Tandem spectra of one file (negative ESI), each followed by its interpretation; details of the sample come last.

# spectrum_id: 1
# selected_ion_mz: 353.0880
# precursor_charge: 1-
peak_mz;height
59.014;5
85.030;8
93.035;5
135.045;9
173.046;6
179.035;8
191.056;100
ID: [M-H]- of C16H18O9: Chlorogenic Acid, O=C(C=Cc1ccc(O)c(O)c1)OC1CC(O)(C(=O)O)CC(O)C1O. Collision energy 27.5.
Annotated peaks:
  m/z 59.014 C2H3O2- acetate or sugar cross-ring ion
  m/z 85.030 C4H5O2-
  m/z 93.035 C6H5O-
  m/z 135.045 C8H7O2- (piece *C=Cc1ccc(O)c(O)c1)
  m/z 173.046 C7H9O5- (piece *C1CC(O)(C(=O)O)CC(O)C1O)
  m/z 179.035 C9H7O4- caffeate
  m/z 191.056 C7H11O6- quinate
Chance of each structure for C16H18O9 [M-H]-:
  Chlorogenic Acid, O=C(C=Cc1ccc(O)c(O)c1)OC1CC(O)(C(=O)O)CC(O)C1O (90%)
  other (10%)

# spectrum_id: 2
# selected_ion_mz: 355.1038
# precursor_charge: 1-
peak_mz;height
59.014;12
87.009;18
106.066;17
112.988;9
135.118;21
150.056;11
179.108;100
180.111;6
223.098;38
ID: Ion C16H19O9-, likely [M-H]- of C16H20O9; structure open. Collision energy 27.5.
Annotated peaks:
  m/z 59.014 C2H3O2-
  m/z 87.009 C3H3O3-
  m/z 112.988 C4HO4-
  m/z 135.118 C10H15-
  m/z 179.108 C11H15O2-
  m/z 223.098 C12H15O4-

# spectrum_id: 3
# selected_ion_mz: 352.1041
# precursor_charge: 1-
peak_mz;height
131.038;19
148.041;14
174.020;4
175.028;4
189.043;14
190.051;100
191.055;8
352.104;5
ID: Ion C16H18NO8-, likely [M-H]- of C16H19NO8; structure open. Collision energy 27.5.
Annotated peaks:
  m/z 131.038 C8H5NO-•
  m/z 148.041 C8H6NO2-
  m/z 189.043 C10H7NO3-•
  m/z 190.051 C10H8NO3-
  m/z 352.104 C16H18NO8- (precursor)
Chance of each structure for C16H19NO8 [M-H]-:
  COC(=O)c1c[nH]c2cc(OC3OC(CO)C(O)C(O)C3O)ccc12 (18%)
  other (82%)

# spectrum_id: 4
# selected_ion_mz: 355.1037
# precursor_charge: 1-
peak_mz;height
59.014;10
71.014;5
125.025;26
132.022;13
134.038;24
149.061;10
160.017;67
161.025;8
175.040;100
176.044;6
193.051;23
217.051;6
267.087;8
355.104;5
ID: Ion C16H19O9-, likely [M-H]- of C16H20O9; structure open. Class: Cinnamic acids and derivatives. Collision energy 27.5.
Annotated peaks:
  m/z 59.014 C2H3O2-
  m/z 71.014 C3H3O2-
  m/z 125.025 C6H5O3-
  m/z 134.038 C8H6O2-•
  m/z 149.061 C9H9O2-
  m/z 161.025 C9H5O3-
  m/z 175.040 C10H7O3-
  m/z 193.051 C10H9O4-
  m/z 217.051 C12H9O4-
  m/z 267.087 C13H15O6- (loss of C3H4O3)
  m/z 355.104 C16H19O9- (precursor)
Chance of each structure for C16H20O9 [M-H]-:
  COc1cc(C=CC(=O)OC2C(O)OC(CO)C(O)C2O)ccc1O (47%)
  HY-N2723, COc1cc(C=CC(=O)OCC2OC(O)C(O)C(O)C2O)ccc1O (4%)
  Feruloyl Hexoside, COc1cc(C=CC(=O)OC2OC(CO)C(O)C(O)C2O)ccc1O (4%)
  other (45%)

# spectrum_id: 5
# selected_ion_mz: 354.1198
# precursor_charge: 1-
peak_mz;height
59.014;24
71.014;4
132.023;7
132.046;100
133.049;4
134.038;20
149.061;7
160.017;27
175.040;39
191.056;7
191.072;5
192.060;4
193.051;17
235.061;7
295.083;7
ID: Ion C16H20NO8-, likely [M-H]- of C16H21NO8; structure open. Collision energy 27.5.
Annotated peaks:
  m/z 59.014 C2H3O2-
  m/z 71.014 C3H3O2-
  m/z 132.046 C8H6NO-
  m/z 134.038 C8H6O2-•
  m/z 149.061 C9H9O2-
  m/z 175.040 C10H7O3-
  m/z 191.056 C7H11O6-
  m/z 191.072 C11H11O3-
  m/z 193.051 C10H9O4-
  m/z 235.061 C12H11O5-
  m/z 295.083 C14H15O7- (loss of C2H5NO)

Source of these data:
Study organism: Clematis chinensis
MS platform: Q Exactive
Dataset: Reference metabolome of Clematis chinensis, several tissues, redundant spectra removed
